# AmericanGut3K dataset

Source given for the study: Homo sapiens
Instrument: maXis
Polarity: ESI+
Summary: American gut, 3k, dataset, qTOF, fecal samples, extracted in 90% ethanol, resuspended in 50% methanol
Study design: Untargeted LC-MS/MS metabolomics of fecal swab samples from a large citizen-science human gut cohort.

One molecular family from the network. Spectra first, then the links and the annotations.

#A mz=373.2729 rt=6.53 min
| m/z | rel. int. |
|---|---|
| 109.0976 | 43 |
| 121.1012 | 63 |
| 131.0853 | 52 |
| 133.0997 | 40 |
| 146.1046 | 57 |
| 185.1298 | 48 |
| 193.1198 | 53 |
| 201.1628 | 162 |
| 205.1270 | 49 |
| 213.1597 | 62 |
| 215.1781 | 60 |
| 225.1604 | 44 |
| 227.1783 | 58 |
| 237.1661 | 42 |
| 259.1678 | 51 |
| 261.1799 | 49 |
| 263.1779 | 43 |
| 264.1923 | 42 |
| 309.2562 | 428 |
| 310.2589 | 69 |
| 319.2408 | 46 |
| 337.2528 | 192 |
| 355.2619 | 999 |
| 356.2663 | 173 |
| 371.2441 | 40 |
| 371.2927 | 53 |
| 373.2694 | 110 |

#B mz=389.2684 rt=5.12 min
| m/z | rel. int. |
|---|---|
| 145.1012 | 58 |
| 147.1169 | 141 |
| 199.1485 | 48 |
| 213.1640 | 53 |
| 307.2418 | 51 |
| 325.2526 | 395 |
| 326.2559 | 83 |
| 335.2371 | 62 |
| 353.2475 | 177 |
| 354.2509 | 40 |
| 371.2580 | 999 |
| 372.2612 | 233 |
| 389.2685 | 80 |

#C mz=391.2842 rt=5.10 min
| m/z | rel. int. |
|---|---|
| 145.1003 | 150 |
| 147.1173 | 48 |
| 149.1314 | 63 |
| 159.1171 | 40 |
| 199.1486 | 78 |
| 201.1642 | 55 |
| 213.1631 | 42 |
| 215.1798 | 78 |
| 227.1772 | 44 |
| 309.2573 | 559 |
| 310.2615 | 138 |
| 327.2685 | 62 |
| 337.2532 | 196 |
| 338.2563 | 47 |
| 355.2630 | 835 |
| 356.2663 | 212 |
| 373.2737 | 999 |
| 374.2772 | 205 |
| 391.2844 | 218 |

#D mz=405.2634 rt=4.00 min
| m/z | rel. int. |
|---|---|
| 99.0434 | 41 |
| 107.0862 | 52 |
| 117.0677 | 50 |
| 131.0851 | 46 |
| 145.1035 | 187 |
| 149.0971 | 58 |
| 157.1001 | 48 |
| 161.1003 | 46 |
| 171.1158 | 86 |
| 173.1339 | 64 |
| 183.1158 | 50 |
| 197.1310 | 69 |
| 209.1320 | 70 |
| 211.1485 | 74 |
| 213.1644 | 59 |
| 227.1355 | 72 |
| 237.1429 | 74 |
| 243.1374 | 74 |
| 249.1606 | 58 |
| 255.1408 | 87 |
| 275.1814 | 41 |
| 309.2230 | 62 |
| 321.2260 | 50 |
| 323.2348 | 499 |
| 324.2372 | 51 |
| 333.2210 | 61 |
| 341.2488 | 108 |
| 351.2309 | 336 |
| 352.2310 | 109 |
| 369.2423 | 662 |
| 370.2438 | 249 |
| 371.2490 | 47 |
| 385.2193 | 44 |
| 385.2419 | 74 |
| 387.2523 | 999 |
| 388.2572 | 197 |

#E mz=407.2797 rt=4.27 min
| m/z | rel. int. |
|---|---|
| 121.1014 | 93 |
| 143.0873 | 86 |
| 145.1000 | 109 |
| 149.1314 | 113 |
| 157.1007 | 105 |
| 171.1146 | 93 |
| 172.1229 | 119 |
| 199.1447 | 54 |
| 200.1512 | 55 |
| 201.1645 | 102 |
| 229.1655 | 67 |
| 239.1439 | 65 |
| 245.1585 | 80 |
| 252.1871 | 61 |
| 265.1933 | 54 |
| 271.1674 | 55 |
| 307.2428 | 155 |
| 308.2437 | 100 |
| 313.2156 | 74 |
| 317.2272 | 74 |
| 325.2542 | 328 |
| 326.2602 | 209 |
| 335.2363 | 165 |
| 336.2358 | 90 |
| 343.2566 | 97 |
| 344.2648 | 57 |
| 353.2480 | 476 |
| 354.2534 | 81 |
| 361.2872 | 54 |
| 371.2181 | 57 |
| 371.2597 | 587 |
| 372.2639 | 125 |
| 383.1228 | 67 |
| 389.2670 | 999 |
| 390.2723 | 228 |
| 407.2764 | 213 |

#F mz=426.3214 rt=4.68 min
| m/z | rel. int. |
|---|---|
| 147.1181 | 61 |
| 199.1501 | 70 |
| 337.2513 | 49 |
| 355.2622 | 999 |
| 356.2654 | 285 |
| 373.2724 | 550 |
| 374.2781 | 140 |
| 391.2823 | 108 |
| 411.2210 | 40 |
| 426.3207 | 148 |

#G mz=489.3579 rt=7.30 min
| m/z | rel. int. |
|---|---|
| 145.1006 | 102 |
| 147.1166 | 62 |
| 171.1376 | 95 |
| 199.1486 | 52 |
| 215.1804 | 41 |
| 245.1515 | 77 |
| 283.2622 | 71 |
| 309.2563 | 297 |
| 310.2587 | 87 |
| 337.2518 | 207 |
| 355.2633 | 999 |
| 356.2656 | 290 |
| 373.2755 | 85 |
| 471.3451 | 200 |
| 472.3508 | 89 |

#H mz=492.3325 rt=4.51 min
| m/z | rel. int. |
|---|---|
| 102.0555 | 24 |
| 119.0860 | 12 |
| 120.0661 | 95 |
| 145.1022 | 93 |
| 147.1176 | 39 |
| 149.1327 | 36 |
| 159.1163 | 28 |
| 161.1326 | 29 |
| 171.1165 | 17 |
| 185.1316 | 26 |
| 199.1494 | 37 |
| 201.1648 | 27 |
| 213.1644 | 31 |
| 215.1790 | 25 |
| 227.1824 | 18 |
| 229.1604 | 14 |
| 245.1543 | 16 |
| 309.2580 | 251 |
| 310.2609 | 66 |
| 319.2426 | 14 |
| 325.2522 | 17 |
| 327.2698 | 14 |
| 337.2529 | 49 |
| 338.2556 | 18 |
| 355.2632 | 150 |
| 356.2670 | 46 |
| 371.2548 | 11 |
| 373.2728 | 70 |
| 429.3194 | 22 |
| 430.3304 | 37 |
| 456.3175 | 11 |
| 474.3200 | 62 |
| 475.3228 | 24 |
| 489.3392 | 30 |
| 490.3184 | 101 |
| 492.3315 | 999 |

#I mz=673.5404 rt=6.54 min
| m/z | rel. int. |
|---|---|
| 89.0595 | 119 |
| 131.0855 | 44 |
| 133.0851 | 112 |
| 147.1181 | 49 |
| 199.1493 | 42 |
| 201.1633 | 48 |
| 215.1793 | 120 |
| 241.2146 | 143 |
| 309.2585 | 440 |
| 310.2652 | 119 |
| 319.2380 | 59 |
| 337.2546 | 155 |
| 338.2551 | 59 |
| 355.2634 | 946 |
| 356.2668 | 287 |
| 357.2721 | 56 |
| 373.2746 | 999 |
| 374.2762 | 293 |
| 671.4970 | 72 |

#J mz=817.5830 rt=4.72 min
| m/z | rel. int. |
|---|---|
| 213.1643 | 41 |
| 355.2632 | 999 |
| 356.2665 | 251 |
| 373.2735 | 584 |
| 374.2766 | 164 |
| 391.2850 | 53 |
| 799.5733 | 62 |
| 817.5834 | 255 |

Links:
G - C: 98.0737 (+C6H10O)
I - C: 282.2562 (+C18H34O2)
C - B: 2.0158 (+H2)
D - C: 13.9791 (+O -H2)
F - C: 35.0371 (+H5NO)
H - C: 101.0482 (+C4H7NO2)
E - C: 15.9955 (+O)
C - A: 18.0114 (+H2O)
J - G: 328.2251 (+C18H32O5)

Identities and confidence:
C: [M+H]+ of 12-Ketolithocholic acid (C24H38O4); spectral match. CC(CCC(=O)O)C1CCC2C3CCC4CC(O)CCC4(C)C3CC(=O)C12C. Class: Steroids and steroid derivatives.
G: Fragment formulas: 471.3451 C30H47O4+, 355.2633 C24H35O2+, 309.2563 C23H33+. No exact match. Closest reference: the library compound, CC(CCC(=O)OCCCCC(O)CO)C1CCC2C3CCC4CC(O)CCC4(C)C3CC(=O)C12C ([M+H]+ 507.3680), shifted by -18.0106 (-H2O). 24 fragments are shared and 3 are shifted. That gives C30H49O5+. Treat the relationship as a lead only.
I: Ion C42H73O6+, likely [M+H]+ of C42H72O6; structure open. Class: Steroids and steroid derivatives.
B: Composition C24H37O4+; not identified further. Class: Steroids and steroid derivatives.
D: Losses: H2O (water) to 387.2523, H4O2 (two waters) to 369.2423. Formula C24H36O5, ion [M+H]+. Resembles 3a-7,12-diketo-cholanic-acid (CC(CCC(=O)O)C1CCC2C3C(=O)CC4CC(O)CCC4(C)C3CC(=O)C12C) but not peak for peak; possibly an isomer. Alternative with the same formula: CC(CCC(=O)O)C1CCC2C3C(=O)C(=O)C4CC(O)CCC4(C)C3CCC12C. Compound class: Lipids and lipid-like molecules > Steroids and steroid derivatives.
F: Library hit: cholic acid; C24H40O5; [M+NH4]+; OC(=O)CCC(C)C1CCC2C3C(O)CC4CC(O)CCC4(C)C3CC(O)C12C. (Lipids and lipid-like molecules / Steroids and steroid derivatives)
H: Composition C28H46NO6+; not identified further. Class: Steroids and steroid derivatives.
E: Fragments: 389.2670 C24H37O4+, 371.2597 C24H35O3+, 353.2480 C24H33O2+. Composition C24H39O5+; not identified further. Class: Steroids and steroid derivatives.
A: Composition C24H37O3+; not identified further. Class: Steroids and steroid derivatives.
J: Composition C48H81O10+; not identified further. Class: Steroids and steroid derivatives.
